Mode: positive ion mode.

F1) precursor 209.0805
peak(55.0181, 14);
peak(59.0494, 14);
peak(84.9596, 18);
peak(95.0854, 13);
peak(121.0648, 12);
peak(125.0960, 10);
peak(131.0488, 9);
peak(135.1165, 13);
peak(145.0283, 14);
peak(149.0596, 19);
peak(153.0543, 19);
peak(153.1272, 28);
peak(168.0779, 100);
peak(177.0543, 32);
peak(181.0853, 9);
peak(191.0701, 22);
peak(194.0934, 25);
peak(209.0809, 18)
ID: Composition C11H13O4+; not identified further. Elutes at 628 s.
Assigned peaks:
  55.0181 C3H3O+
  59.0494 C3H7O+
  95.0854 C7H11+
  121.0648 C8H9O+ (C3H4O3 lost)
  125.0960 C8H13O+ (C3O3 lost)
  131.0488 C9H7O+ (C2H6O3 lost)
  145.0283 C9H5O2+ (C2H8O2 lost)
  149.0596 C9H9O2+ (C2H4O2 lost)
  153.0543 C8H9O3+ (C3H4O lost)
  168.0779 C9H12O3+•
  177.0543 C10H9O3+ (CH4O lost)
  181.0853 C10H13O3+ (CO lost)
  191.0701 C11H11O3+ (H2O lost)
  209.0809 C11H13O4+ (precursor)

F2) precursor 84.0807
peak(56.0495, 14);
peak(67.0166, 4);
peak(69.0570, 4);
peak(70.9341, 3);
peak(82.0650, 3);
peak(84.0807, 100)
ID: Likely formula C5H9N ([M+H]+, ion C5H10N+). Elutes at 657 s.
Assigned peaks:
  56.0495 C3H6N+ (C2H4 lost)
  84.0807 C5H10N+ (precursor)
Possible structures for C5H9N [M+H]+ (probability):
  Pentanenitrile, CCCCC#N, p=0.16
  2-Methylbutyronitrile, CCC(C)C#N, p=0.08
  2-ethylcyclopropan-1-imine, CCC1CC1=N, p=0.06
  not listed, p=0.70

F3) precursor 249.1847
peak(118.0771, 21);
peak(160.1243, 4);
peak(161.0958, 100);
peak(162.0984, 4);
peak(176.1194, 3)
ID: Composition C16H25O2+; not identified further. May be an in-source fragment. Elutes at 642 s.
Assigned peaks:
  118.0771 C9H10+•
  161.0958 C11H13O+ (C5H12O lost)

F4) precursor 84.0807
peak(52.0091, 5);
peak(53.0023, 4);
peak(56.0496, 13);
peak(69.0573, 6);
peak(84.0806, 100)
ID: Likely formula C5H9N ([M+H]+, ion C5H10N+). Elutes at 625 s.
Assigned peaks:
  56.0496 C3H6N+ (C2H4 lost)
  84.0806 C5H10N+ (precursor)
Possible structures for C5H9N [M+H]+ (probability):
  Pentanenitrile, CCCCC#N, p=0.16
  1-methyl-1-azaspiro[2.2]pentane, CN1CC12CC2, p=0.10
  2-ethylcyclopropan-1-imine, CCC1CC1=N, p=0.06
  not listed, p=0.68

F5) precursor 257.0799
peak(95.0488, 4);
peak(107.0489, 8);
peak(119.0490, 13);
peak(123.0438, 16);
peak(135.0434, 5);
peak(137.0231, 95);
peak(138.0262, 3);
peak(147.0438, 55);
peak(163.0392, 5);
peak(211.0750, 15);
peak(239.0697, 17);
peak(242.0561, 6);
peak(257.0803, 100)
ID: Neutral formula C15H12O4 ([M+H]+); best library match isoliquiritigenin, SMILES O=C(C=Cc1ccc(O)cc1)c1ccc(O)cc1O. Could also be 1-(2,5-dihydroxyphenyl)-3-(4-hydroxyphenyl)prop-2-en-1-one (O=C(C=Cc1ccc(O)cc1)c1cc(O)ccc1O). Compound class: Phenylpropanoids and polyketides / Linear 1,3-diarylpropanoids. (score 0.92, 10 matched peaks). Elutes at 628 s.
Assigned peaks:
  119.0490 C8H7O+
  123.0438 C7H7O2+
  135.0434 C8H7O2+
  137.0231 C7H5O3+
  147.0438 C9H7O2+
  163.0392 C9H7O3+ (C6H6O lost)
  211.0750 C14H11O2+ (CH2O2 lost)
  239.0697 C15H11O3+ (H2O lost)
  257.0803 C15H13O4+ (precursor)

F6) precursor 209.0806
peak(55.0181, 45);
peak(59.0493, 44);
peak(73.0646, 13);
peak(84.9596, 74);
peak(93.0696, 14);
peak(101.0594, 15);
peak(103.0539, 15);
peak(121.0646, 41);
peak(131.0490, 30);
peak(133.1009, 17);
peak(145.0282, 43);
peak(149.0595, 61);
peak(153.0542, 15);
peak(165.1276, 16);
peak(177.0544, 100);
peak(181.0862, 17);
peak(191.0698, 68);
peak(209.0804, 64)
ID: Composition C11H13O4+; not identified further. Elutes at 616 s.
Assigned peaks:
  55.0181 C3H3O+
  59.0493 C3H7O+
  73.0646 C4H9O+
  93.0696 C7H9+
  101.0594 C5H9O2+
  103.0539 C8H7+
  121.0646 C8H9O+ (C3H4O3 lost)
  131.0490 C9H7O+ (C2H6O3 lost)
  145.0282 C9H5O2+ (C2H8O2 lost)
  149.0595 C9H9O2+ (C2H4O2 lost)
  153.0542 C8H9O3+ (C3H4O lost)
  177.0544 C10H9O3+ (CH4O lost)
  181.0862 C10H13O3+ (CO lost)
  191.0698 C11H11O3+ (H2O lost)
  209.0804 C11H13O4+ (precursor)
Possible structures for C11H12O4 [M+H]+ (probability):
  Sinapaldehyde, COc1cc(C=CC=O)cc(OC)c1O, p=0.19
  Methyl ferulate, COC(=O)C=Cc1ccc(O)c(OC)c1, p=0.06
  not listed, p=0.75

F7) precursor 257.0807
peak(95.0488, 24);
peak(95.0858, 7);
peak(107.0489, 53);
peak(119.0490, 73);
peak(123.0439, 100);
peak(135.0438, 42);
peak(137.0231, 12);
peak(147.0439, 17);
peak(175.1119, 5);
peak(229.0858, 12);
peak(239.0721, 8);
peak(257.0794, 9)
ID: Likely formula C15H12O4 ([M+H]+, ion C15H13O4+). Elutes at 638 s.
Assigned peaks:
  95.0488 C6H7O+
  107.0489 C7H7O+
  119.0490 C8H7O+
  123.0439 C7H7O2+
  135.0438 C8H7O2+
  137.0231 C7H5O3+
  147.0439 C9H7O2+
  229.0858 C14H13O3+ (CO lost)
  257.0794 C15H13O4+ (precursor)

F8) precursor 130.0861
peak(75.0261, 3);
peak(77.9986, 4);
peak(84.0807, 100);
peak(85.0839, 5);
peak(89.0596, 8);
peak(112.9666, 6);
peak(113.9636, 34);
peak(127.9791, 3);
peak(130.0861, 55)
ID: Likely formula C6H11NO2 ([M+H]+, ion C6H12NO2+). Elutes at 611 s.
Assigned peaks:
  84.0807 C5H10N+ (CH2O2 lost)
  89.0596 C4H9O2+ (C2H3N lost)
  130.0861 C6H12NO2+ (precursor)
Possible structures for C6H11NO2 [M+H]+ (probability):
  Pipecolic acid, O=C(O)C1CCCCN1, p=0.11
  cycloleucine, NC1(C(=O)O)CCCC1, p=0.04
  not listed, p=0.85

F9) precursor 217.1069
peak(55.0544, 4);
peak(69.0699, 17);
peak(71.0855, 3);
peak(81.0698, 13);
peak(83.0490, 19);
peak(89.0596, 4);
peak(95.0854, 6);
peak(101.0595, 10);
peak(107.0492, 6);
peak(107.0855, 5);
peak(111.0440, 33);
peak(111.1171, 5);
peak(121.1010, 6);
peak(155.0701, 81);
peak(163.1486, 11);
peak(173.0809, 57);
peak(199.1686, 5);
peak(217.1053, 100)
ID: Composition C10H17O5+; not identified further. Elutes at 618 s.
Assigned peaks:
  55.0544 C4H7+
  69.0699 C5H9+
  71.0855 C5H11+
  81.0698 C6H9+
  83.0490 C5H7O+
  89.0596 C4H9O2+
  95.0854 C7H11+
  101.0595 C5H9O2+
  107.0492 C7H7O+
  107.0855 C8H11+
  111.0440 C6H7O2+
  111.1171 C8H15+
  121.1010 C9H13+ (CH4O5 lost)
  155.0701 C8H11O3+ (C2H6O2 lost)
  173.0809 C8H13O4+ (C2H4O lost)
  217.1053 C10H17O5+ (precursor)

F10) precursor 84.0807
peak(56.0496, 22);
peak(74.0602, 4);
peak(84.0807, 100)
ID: Composition C5H10N+; not identified further. Elutes at 614 s.
Assigned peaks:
  56.0496 C3H6N+ (C2H4 lost)
  84.0807 C5H10N+ (precursor)
Possible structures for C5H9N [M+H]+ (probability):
  Pentanenitrile, CCCCC#N, p=0.08
  2-Methylbutyronitrile, CCC(C)C#N, p=0.08
  not listed, p=0.84

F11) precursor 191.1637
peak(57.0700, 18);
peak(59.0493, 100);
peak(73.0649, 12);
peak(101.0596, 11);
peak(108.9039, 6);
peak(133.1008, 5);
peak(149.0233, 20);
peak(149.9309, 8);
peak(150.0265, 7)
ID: Likely formula C10H22O3 ([M+H]+, ion C10H23O3+). Class: Organooxygen compounds. Elutes at 619 s.
Assigned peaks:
  57.0700 C4H9+
  59.0493 C3H7O+
  73.0649 C4H9O+
  101.0596 C5H9O2+ (C5H14O lost)
Possible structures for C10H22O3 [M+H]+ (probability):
  1-(1-butoxypropan-2-yloxy)propan-2-ol, CCCCOCC(C)OCC(C)O, p=0.17
  3-(3-butoxypropoxy)propan-1-ol, CCCCOCCCOCCCO (in silico), p=0.03
  not listed, p=0.80

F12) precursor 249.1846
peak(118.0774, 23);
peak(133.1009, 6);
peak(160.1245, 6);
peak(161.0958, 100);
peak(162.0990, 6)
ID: Composition C16H25O2+; not identified further. May be an in-source fragment. Elutes at 653 s.
Assigned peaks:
  118.0774 C9H10+•
  133.1009 C10H13+
  161.0958 C11H13O+ (C5H12O lost)

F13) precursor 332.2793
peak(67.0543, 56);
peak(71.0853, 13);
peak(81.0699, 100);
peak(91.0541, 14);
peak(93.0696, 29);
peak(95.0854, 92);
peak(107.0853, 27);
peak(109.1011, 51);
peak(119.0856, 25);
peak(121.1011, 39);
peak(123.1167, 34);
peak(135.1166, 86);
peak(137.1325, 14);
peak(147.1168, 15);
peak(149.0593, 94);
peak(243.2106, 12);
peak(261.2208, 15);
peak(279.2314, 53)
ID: Likely formula C18H34O4 ([M+NH4]+, ion C18H38NO4+). Elutes at 637 s.
Assigned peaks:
  67.0543 C5H7+
  71.0853 C5H11+
  81.0699 C6H9+
  91.0541 C7H7+
  93.0696 C7H9+
  95.0854 C7H11+
  107.0853 C8H11+
  109.1011 C8H13+
  119.0856 C9H11+
  121.1011 C9H13+
  123.1167 C9H15+
  135.1166 C10H15+
  137.1325 C10H17+
  147.1168 C11H15+
  243.2106 C18H27+ (H11NO4 lost)
  261.2208 C18H29O+ (H9NO3 lost)
  279.2314 C18H31O2+ (2 H2O + NH3 lost)

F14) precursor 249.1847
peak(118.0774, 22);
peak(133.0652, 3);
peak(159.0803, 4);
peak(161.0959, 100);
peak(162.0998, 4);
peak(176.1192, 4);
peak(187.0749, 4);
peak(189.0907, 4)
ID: Composition C16H25O2+; not identified further. May be an in-source fragment. Elutes at 620 s.
Assigned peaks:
  118.0774 C9H10+•
  161.0959 C11H13O+ (C5H12O lost)

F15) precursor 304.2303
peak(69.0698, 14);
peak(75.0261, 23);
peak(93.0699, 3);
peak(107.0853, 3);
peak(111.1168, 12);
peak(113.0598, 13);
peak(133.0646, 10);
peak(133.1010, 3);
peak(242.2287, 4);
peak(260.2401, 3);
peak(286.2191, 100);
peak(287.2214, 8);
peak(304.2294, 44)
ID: The ion is best explained as C16H34NO2S+. Elutes at 617 s.
Assigned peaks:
  69.0698 C5H9+
  75.0261 C3H7S+
  111.1168 C8H15+
  113.0598 C6H9O2+
  286.2191 C16H32NOS+ (H2O lost)
  304.2294 C16H34NO2S+ (precursor)

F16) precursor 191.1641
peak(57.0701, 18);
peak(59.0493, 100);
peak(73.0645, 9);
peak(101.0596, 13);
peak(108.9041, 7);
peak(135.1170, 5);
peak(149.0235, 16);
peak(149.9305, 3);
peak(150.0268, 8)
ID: Likely formula C10H22O3 ([M+H]+, ion C10H23O3+). Class: Organooxygen compounds. Elutes at 645 s.
Assigned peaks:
  57.0701 C4H9+
  59.0493 C3H7O+
  73.0645 C4H9O+
  101.0596 C5H9O2+ (C5H14O lost)
Possible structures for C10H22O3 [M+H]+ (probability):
  1-(1-butoxypropan-2-yloxy)propan-2-ol, CCCCOCC(C)OCC(C)O, p=0.17
  3-(3-butoxypropoxy)propan-1-ol, CCCCOCCCOCCCO (in silico), p=0.03
  not listed, p=0.80

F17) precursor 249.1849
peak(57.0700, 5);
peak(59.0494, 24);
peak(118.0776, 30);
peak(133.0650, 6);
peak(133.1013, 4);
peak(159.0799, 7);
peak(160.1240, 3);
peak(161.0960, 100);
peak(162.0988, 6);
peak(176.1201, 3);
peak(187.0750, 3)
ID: Composition C16H25O2+; not identified further. May be an in-source fragment. Elutes at 609 s.
Assigned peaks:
  57.0700 C4H9+
  59.0494 C3H7O+
  118.0776 C9H10+•
  133.0650 C9H9O+
  161.0960 C11H13O+ (C5H12O lost)

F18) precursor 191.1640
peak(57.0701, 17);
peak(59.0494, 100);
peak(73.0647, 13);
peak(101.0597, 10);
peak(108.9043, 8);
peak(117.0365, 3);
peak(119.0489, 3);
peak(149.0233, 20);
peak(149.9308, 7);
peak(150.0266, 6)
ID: Likely formula C10H22O3 ([M+H]+, ion C10H23O3+). Class: Organooxygen compounds. Elutes at 655 s.
Assigned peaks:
  57.0701 C4H9+
  59.0494 C3H7O+
  73.0647 C4H9O+
  101.0597 C5H9O2+ (C5H14O lost)
Possible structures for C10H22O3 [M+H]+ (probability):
  1-(1-butoxypropan-2-yloxy)propan-2-ol, CCCCOCC(C)OCC(C)O, p=0.17
  3-(3-butoxypropoxy)propan-1-ol, CCCCOCCCOCCCO (in silico), p=0.03
  not listed, p=0.80

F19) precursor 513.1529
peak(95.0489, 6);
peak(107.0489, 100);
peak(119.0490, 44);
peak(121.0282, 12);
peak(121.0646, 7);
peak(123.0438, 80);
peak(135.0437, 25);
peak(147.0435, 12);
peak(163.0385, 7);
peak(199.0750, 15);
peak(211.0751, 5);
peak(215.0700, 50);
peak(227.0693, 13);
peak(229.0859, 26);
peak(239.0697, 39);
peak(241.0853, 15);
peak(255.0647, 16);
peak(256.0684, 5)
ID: Composition C30H25O8+; not identified further. Elutes at 616 s.
Assigned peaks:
  95.0489 C6H7O+
  107.0489 C7H7O+
  119.0490 C8H7O+
  121.0282 C7H5O2+
  121.0646 C8H9O+
  123.0438 C7H7O2+
  135.0437 C8H7O2+
  147.0435 C9H7O2+
  163.0385 C9H7O3+
  199.0750 C13H11O2+
  211.0751 C14H11O2+
  215.0700 C13H11O3+
  227.0693 C14H11O3+
  229.0859 C14H13O3+
  239.0697 C15H11O3+
  241.0853 C15H13O3+
  255.0647 C15H11O4+

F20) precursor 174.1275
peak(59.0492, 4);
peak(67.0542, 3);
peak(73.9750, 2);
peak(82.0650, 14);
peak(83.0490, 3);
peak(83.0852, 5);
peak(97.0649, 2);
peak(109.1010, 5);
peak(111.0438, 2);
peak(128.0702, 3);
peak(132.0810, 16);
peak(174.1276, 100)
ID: Composition C12H16N+; not identified further. Elutes at 630 s.
Assigned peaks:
  67.0542 C5H7+
  82.0650 C5H8N+ (C7H8 lost)
  83.0852 C6H11+ (C6H5N lost)
  109.1010 C8H13+ (C4H3N lost)
  132.0810 C9H10N+ (C3H6 lost)
  174.1276 C12H16N+ (precursor)

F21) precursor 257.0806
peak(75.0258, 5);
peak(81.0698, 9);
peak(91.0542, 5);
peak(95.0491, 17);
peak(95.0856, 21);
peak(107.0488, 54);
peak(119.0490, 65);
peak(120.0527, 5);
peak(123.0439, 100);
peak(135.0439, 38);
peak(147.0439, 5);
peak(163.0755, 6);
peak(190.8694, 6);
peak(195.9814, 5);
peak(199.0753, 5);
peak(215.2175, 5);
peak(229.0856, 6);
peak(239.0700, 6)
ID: Likely formula C15H12O4 ([M+H]+, ion C15H13O4+). Elutes at 649 s.
Assigned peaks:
  91.0542 C7H7+
  95.0491 C6H7O+
  107.0488 C7H7O+
  119.0490 C8H7O+
  123.0439 C7H7O2+
  135.0439 C8H7O2+
  147.0439 C9H7O2+
  199.0753 C13H11O2+ (C2H2O2 lost)
  229.0856 C14H13O3+ (CO lost)
  239.0700 C15H11O3+ (H2O lost)

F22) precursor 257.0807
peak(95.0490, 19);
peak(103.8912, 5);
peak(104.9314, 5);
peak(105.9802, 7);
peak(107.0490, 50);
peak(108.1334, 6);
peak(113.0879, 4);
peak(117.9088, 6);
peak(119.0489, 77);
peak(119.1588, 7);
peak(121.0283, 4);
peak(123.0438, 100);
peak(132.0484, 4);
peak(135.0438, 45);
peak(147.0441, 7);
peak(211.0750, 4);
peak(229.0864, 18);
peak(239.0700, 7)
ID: Likely formula C15H12O4 ([M+H]+, ion C15H13O4+). Elutes at 610 s.
Assigned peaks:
  95.0490 C6H7O+
  107.0490 C7H7O+
  119.0489 C8H7O+
  121.0283 C7H5O2+
  123.0438 C7H7O2+
  135.0438 C8H7O2+
  147.0441 C9H7O2+
  211.0750 C14H11O2+ (CH2O2 lost)
  229.0864 C14H13O3+ (CO lost)
  239.0700 C15H11O3+ (H2O lost)

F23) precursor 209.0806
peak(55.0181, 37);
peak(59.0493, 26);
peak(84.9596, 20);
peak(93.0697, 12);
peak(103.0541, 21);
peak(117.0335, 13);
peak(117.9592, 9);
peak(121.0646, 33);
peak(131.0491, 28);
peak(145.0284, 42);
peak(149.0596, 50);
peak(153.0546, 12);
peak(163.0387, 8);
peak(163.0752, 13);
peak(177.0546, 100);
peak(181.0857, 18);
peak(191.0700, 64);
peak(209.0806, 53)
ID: Formula C11H12O4, ion [M+H]+. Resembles Sinapaldehyde (COc1cc(C=CC=O)cc(OC)c1O) but not peak for peak; possibly an isomer. Compound class: Benzenoids / Phenols. Elutes at 639 s.
Assigned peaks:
  55.0181 C3H3O+
  93.0697 C7H9+
  103.0541 C8H7+
  117.0335 C8H5O+ (C3H8O3 lost)
  121.0646 C8H9O+ (C3H4O3 lost)
  131.0491 C9H7O+ (C2H6O3 lost)
  145.0284 C9H5O2+ (C2H8O2 lost)
  149.0596 C9H9O2+ (C2H4O2 lost)
  153.0546 C8H9O3+ (C3H4O lost)
  177.0546 C10H9O3+ (CH4O lost)
  191.0700 C11H11O3+ (H2O lost)
  209.0806 C11H13O4+ (precursor)

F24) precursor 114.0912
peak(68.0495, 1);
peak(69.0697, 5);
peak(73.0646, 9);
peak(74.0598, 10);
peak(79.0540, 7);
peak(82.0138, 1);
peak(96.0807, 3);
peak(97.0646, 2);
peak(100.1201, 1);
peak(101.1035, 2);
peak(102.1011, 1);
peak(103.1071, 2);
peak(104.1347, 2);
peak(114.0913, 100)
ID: Composition C6H12NO+; not identified further. Elutes at 645 s.
Assigned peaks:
  68.0495 C4H6N+ (C2H6O lost)
  69.0697 C5H9+ (CH3NO lost)
  73.0646 C4H9O+ (C2H3N lost)
  74.0598 C3H8NO+ (C3H4 lost)
  79.0540 C6H7+ (H2O + NH3 lost)
  96.0807 C6H10N+ (H2O lost)
  97.0646 C6H9O+ (NH3 lost)
  114.0913 C6H12NO+ (precursor)

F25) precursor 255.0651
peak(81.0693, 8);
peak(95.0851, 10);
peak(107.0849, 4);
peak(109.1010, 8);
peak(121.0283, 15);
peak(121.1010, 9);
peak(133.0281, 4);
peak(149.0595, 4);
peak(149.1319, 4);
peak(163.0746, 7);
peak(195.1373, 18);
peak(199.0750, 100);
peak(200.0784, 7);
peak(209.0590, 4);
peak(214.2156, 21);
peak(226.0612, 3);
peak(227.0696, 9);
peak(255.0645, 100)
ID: Composition C15H11O4+; not identified further. Elutes at 617 s.
Assigned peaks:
  121.0283 C7H5O2+
  133.0281 C8H5O2+
  199.0750 C13H11O2+ (C2O2 lost)
  209.0590 C14H9O2+ (CH2O2 lost)
  227.0696 C14H11O3+ (CO lost)
  255.0645 C15H11O4+ (precursor)

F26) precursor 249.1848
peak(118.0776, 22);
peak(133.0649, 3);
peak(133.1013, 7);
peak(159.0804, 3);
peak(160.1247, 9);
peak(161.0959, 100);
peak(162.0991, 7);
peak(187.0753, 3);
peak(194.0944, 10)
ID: Composition C16H25O2+; not identified further. May be an in-source fragment. Elutes at 630 s.
Assigned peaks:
  118.0776 C9H10+•
  133.1013 C10H13+
  161.0959 C11H13O+ (C5H12O lost)

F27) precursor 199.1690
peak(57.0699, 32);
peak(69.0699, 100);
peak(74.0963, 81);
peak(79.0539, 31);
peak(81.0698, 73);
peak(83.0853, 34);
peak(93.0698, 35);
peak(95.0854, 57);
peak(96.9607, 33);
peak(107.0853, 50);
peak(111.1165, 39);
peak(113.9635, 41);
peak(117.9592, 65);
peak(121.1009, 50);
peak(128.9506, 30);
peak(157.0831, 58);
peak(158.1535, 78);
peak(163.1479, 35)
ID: Likely formula C12H22O2 ([M+H]+, ion C12H23O2+). Elutes at 628 s.
Assigned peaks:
  57.0699 C4H9+
  69.0699 C5H9+
  79.0539 C6H7+
  81.0698 C6H9+
  83.0853 C6H11+
  93.0698 C7H9+
  95.0854 C7H11+
  107.0853 C8H11+ (C4H12O2 lost)
  111.1165 C8H15+ (C4H8O2 lost)
  121.1009 C9H13+ (C3H10O2 lost)
  163.1479 C12H19+ (2 H2O lost)

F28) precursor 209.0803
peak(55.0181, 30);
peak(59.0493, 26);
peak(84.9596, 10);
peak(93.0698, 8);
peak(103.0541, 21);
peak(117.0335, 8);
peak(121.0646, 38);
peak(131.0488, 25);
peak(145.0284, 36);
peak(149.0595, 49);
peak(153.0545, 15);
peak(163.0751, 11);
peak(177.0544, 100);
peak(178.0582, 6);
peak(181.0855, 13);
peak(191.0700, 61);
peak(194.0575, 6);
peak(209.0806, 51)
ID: C11H12O4, [M+H]+: Sinapaldehyde or an isomer (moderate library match). COc1cc(C=CC=O)cc(OC)c1O. Compound class: Benzenoids > Phenols. Elutes at 649 s.
Assigned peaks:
  55.0181 C3H3O+
  93.0698 C7H9+
  103.0541 C8H7+
  117.0335 C8H5O+ (C3H8O3 lost)
  121.0646 C8H9O+ (C3H4O3 lost)
  131.0488 C9H7O+ (C2H6O3 lost)
  145.0284 C9H5O2+ (C2H8O2 lost)
  149.0595 C9H9O2+ (C2H4O2 lost)
  153.0545 C8H9O3+ (C3H4O lost)
  177.0544 C10H9O3+ (CH4O lost)
  191.0700 C11H11O3+ (H2O lost)
  209.0806 C11H13O4+ (precursor)

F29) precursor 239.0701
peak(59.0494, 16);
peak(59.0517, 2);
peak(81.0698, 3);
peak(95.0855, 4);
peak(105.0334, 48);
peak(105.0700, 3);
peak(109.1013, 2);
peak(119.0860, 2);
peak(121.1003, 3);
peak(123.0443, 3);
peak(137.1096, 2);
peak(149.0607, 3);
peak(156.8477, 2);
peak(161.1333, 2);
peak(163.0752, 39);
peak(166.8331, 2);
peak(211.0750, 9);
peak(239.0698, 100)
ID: Composition C15H11O3+; not identified further. Elutes at 612 s.
Assigned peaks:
  105.0334 C7H5O+
  123.0443 C7H7O2+
  211.0750 C14H11O2+ (CO lost)
  239.0698 C15H11O3+ (precursor)

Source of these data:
Organisms in the study include: Aspergillaceae sp., Meruliaceae sp.
Instrument: Q Exactive Plus
This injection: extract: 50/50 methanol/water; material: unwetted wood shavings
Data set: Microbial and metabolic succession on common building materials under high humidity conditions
